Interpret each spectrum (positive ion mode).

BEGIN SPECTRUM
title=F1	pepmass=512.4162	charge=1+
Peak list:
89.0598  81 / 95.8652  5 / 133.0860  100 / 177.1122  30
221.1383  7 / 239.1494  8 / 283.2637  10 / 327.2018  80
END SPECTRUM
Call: Likely formula C26H54O8 ([M+NH4]+, ion C26H58NO8+).
Possible structures for C26H54O8 [M+NH4]+ (probability): Dodecylheptaglycol, CCCCCCCCCCCCOCCOCCOCCOCCOCCOCCOCCO, p=30% | CCCCCCCCCCC(C)OCCOCCOCCOCCOCCOCCOCCO (in silico), p=5% | none of these, p=65%
Peaks: 89.0598 = C4H9O2+ | 133.0860 = C6H13O3+ | 177.1122 = C8H17O4+ | 221.1383 = C10H21O5+ | 239.1494 = C10H23O6+ | 327.2018 = C14H31O8+

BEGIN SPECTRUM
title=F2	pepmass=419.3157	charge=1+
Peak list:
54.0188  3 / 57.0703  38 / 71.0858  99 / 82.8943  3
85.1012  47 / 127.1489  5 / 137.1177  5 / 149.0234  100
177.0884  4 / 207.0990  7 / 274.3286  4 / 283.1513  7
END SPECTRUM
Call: Formula C26H42O4 ([M+H]+), rings plus double bonds: 6. No structure assigned.
Peaks: 57.0703 = C4H9+ | 71.0858 = C5H11+ | 85.1012 = C6H13+ | 127.1489 = C9H19+ | 149.0234 = C8H5O3+

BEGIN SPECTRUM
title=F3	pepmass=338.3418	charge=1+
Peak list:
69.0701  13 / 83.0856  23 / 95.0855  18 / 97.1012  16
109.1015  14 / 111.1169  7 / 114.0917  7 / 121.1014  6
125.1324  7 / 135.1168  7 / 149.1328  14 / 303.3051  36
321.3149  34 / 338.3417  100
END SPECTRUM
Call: Likely formula C22H43NO ([M+H]+, ion C22H44NO+).
Peaks: 69.0701 = C5H9+ | 83.0856 = C6H11+ | 95.0855 = C7H11+ | 97.1012 = C7H13+ | 109.1015 = C8H13+ | 111.1169 = C8H15+ | 114.0917 = C6H12NO+ | 121.1014 = C9H13+ | 125.1324 = C9H17+ | 135.1168 = C10H15+ | 149.1328 = C11H17+ | 303.3051 = C22H39+ | 321.3149 = C22H41O+ | 338.3417 = C22H44NO+ (precursor)

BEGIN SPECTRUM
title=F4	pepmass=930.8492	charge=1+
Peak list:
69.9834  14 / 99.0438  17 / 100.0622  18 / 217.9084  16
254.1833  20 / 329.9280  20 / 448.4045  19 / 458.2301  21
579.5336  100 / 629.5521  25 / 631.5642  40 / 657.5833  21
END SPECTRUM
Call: Level 3: TG 56:3 | C59H108O6 | [M+NH4]+.
Peaks: 99.0438 = C5H7O2+ | 579.5336 = C37H71O4+ | 629.5521 = C41H73O4+ | 631.5642 = C41H75O4+ | 657.5833 = C43H77O4+

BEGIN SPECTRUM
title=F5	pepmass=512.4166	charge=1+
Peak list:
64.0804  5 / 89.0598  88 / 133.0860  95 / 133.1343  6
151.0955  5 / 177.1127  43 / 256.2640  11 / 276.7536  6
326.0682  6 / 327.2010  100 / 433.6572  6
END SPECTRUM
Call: Likely formula C26H54O8 ([M+NH4]+, ion C26H58NO8+).
Possible structures for C26H54O8 [M+NH4]+ (probability): Dodecylheptaglycol, CCCCCCCCCCCCOCCOCCOCCOCCOCCOCCOCCO, p=30% | CCCCCCCCCCC(C)OCCOCCOCCOCCOCCOCCOCCO (in silico), p=5% | none of these, p=65%
Peaks: 89.0598 = C4H9O2+ | 133.0860 = C6H13O3+ | 177.1127 = C8H17O4+ | 256.2640 = C16H34NO+ | 327.2010 = C14H31O8+

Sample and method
Organism or sample type: Homo sapiens
Mass spectrometer: Thermo Q Exactive Orbitrap
Material: LNCaP AI cells
Method: positive polarity, reversed-phase C18
Extract: butanol-methanol (1:1)
Strain: LNCaP AI
Sample: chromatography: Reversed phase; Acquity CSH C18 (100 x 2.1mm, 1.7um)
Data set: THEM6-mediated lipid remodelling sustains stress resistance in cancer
